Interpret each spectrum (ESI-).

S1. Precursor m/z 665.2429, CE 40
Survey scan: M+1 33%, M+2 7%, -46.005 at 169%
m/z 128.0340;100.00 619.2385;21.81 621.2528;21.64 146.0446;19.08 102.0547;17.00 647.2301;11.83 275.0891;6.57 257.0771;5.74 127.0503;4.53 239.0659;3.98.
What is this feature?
Main product ions: 621.2528 C31H40F2N2O7P-, 619.2385 C31H38F2N2O7P-, 146.0446 C5H8NO4-, 128.0340 C5H6NO3-. Formula only (level 4): ion C32H40F2N2O9P-; adduct uncertain. Retention 5.0 min.

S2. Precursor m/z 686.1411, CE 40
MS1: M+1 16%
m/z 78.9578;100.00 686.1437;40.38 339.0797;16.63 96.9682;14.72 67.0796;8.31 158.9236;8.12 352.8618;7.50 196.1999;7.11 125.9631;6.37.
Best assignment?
Peaks explained: 96.9682 H2O4P-, 78.9578 O3P-. [M-H]- of C21H35N7O13P2S: 3'-Dephosphocoenzyme A, CC(C)(COP(=O)(O)OP(=O)(O)OCC1OC(n2cnc3c(N)ncnc32)C(O)C1O)C(O)C(=O)NCCC(=O)NCCS. Class: Purine nucleotides. Confidence 0.93. Retention 5.0 min.
Possible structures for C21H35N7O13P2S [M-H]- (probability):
  0.93 3'-Dephosphocoenzyme A, CC(C)(COP(=O)(O)OP(=O)(O)OCC1OC(n2cnc3c(N)ncnc32)C(O)C1O)C(O)C(=O)NCCC(=O)NCCS
  0.07 something else

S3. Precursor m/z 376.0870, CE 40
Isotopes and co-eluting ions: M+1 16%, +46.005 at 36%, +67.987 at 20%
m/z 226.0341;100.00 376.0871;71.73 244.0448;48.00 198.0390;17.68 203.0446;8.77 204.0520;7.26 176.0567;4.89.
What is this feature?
Ion C13H15N5NaO7-, likely [M+Na-2H]- of C13H17N5O7; structure open. Class: Purine nucleosides. This ion alone may not settle the call. Confidence 0.93. Retention 5.1 min.

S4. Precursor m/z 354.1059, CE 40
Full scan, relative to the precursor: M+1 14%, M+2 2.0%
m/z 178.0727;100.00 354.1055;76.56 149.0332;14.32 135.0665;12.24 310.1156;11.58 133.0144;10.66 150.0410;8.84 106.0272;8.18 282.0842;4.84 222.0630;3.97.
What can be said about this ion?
Ion C13H16N5O7-, likely [M-H]- of C13H17N5O7; structure open. Class: Purine nucleosides. Confidence 1.00. Retention 5.1 min.
Possible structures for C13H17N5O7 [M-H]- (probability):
  0.17 CC(Nc1nc(O)c2ncn(C3OC(CO)C(O)C3O)c2n1)C(=O)O
  0.03 CC(C(=O)O)C12N=CN(C3OC(CO)C(O)C3O)C1=NC(=N)NC2=O
  0.80 something else

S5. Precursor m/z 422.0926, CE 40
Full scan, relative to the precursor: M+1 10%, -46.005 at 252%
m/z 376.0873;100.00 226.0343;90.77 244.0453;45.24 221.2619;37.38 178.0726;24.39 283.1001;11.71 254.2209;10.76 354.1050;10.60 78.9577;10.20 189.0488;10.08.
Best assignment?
Composition C14H17N5NaO9-; not identified further. Class: Purine nucleosides. This ion alone may not settle the call. Confidence 0.92. Retention 5.1 min.

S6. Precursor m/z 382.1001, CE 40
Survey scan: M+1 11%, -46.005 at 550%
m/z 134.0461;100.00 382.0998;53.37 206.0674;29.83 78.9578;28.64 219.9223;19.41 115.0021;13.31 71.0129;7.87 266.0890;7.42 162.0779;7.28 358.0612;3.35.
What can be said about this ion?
C14H17N5O8, seen as [M-H]-. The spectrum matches S-N6-succinyladenosine, O=C(O)CC(Nc1ncnc2c1ncn2C1OC(CO)C(O)C1O)C(=O)O (MSI level 2). Stereochemistry is not determined. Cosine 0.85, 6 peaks. Retention 5.1 min.

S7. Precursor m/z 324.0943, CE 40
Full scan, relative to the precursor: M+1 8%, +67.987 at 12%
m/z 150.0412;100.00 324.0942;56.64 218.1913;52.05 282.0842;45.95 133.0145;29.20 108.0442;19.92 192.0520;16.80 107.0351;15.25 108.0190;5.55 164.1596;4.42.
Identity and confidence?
Ion C12H14N5O6-, likely [M-H]- of C12H15N5O6; structure open. Class: Purine nucleosides. Confidence 0.94. Retention 5.1 min.
Possible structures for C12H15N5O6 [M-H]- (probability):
  0.24 CC(=O)NC1=NC(=O)C2N=CN(C3OC(CO)C(O)C3O)C2=N1
  0.04 CC(=O)OCC1OC(n2cnc3c(=O)[nH]c(N)nc32)C(O)C1O
  0.72 something else

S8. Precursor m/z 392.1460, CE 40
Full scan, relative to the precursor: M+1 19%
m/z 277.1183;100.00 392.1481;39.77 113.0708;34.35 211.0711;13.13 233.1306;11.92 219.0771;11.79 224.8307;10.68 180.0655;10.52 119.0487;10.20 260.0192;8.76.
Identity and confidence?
Assigned ions: 277.1183 C14H17N2O4-, 211.0711 C9H11N2O4-, 113.0708 C5H9N2O-. Ion C18H22N3O7-, likely [M-H]- of C18H23N3O7; structure open. Confidence 0.97. Retention 5.1 min.
Possible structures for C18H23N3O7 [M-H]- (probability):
  0.44 Asp-Pro-Tyr, NC(CC(=O)O)C(=O)N1CCCC1C(=O)NC(Cc1ccc(O)cc1)C(=O)O
  0.56 something else

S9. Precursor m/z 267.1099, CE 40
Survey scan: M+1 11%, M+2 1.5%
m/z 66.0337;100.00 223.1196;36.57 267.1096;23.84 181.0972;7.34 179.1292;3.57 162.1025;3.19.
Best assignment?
Ion C11H15N4O4-, likely [M-H]- of C11H16N4O4; structure open. Confidence 0.86. Retention 5.1 min.

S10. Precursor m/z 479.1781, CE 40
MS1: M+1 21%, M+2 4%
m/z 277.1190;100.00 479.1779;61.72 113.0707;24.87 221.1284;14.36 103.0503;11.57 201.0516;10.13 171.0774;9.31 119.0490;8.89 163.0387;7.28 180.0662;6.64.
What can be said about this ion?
Ion C21H27N4O9-, likely [M-H]- of C21H28N4O9; structure open. Confidence 0.98. Retention 5.1 min.
Possible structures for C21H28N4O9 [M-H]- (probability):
  0.17 NC(CO)C(=O)NC(CC(=O)O)C(=O)N1CCCC1C(=O)NC(Cc1ccc(O)cc1)C(=O)O (in silico)
  0.83 something else

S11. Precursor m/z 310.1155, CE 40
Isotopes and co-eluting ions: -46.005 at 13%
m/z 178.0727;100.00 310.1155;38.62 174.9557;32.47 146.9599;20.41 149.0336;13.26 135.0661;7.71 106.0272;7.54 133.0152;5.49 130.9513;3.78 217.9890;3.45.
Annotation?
Composition C12H16N5O5-; not identified further. Class: Purine nucleosides. Confidence 0.99. Retention 5.1 min.

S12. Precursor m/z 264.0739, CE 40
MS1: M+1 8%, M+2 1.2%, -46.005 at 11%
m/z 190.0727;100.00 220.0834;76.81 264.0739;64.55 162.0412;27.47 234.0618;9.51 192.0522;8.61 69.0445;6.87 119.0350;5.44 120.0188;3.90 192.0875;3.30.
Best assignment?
Composition C10H10N5O4-; not identified further. Class: Pteridines and derivatives. Confidence 0.94. Retention 5.1 min.

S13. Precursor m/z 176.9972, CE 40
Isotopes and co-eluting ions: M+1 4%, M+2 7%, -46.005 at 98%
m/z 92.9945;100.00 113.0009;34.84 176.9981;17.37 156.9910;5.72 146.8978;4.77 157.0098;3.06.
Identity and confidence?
Fragment formulas: 156.9910 C4HF4O2-, 113.0009 C3HF4-, 92.9945 C3F3-. Composition C4H2F5O2-; not identified further. Confidence 0.99. Retention 5.1 min.

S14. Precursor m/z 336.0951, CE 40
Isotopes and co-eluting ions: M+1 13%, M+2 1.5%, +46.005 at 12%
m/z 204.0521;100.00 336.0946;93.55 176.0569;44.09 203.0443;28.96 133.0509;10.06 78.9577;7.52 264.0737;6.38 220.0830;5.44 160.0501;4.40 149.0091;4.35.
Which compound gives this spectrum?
Ion C13H14N5O6-, likely [M-H]- of C13H15N5O6; structure open. Confidence 0.97. Retention 5.2 min.

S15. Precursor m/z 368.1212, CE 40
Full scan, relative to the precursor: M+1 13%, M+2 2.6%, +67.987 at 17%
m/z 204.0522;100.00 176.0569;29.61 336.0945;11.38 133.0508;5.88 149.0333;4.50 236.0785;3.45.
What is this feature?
Composition C14H18N5O7-; not identified further. Class: Purine nucleosides. Confidence 0.99. Retention 5.2 min.

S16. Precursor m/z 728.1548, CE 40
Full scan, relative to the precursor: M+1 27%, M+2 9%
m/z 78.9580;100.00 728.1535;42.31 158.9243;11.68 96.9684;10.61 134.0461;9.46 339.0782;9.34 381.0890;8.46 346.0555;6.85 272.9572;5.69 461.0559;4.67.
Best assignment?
Ion C23H36N7O14P2S-, likely [M-H]- of C23H37N7O14P2S; structure open. Class: Fatty Acyls. Confidence 0.97. Retention 5.2 min.
Possible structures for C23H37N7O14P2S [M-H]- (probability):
  0.43 3'-dephospho-acetyl-coenzyme A, CC(=O)SCCNC(=O)CCNC(=O)C(O)C(C)(C)COP(=O)(O)OP(=O)(O)OCC1OC(n2cnc3c(N)ncnc32)C(O)C1O
  0.57 something else

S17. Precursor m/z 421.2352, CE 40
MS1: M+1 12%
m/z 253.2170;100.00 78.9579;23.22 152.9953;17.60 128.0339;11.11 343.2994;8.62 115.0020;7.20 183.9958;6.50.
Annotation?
Assigned ions: 253.2170 C16H29O2-, 78.9579 O3P-. Ion C20H38O7P-, likely [M-H]- of C20H39O7P; structure open. Class: Glycerophospholipids. Confidence 0.94. Retention 5.2 min.
Possible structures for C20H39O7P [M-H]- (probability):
  0.17 CCCCCCC=CCCCCCCCC(=O)OCC(O)COP(=O)(O)OC (in silico)
  0.04 CCCCCCC=CCCCCCCCC(=O)OC(CO)COP(=O)(O)OC (in silico)
  0.79 something else

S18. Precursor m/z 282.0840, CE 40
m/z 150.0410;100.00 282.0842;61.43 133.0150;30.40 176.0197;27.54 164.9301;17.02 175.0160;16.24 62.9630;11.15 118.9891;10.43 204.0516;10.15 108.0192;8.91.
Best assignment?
Composition C10H12N5O5-; not identified further. Class: Purine nucleosides. Confidence 1.00. Retention 5.2 min.

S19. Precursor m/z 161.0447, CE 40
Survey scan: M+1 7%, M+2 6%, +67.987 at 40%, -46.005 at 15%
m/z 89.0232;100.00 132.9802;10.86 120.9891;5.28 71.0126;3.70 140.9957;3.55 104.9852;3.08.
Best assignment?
Composition C6H9O5-; not identified further. Confidence 0.91. Retention 5.2 min.

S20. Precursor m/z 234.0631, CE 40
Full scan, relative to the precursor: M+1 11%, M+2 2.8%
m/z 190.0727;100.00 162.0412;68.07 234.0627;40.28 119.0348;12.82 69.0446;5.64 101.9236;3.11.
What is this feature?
Ion C9H8N5O3-, likely [M-H]- of C9H9N5O3; structure open. Class: Pteridines and derivatives. Confidence 0.99. Retention 5.2 min.

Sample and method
Sample origin: Edwardsiella tarda
MS platform: Agilent 6470A
Run details: time: 5 h; material: Bacterial cells; strain: ATCC 15947; treatment: exogenous L-arginine; medium: M9 minimal medium; chromatography: Normal phase; Agilent ZORBAX Eclipse Plus C18 (100 x 2.1 mm, 3.5 µm)
Project: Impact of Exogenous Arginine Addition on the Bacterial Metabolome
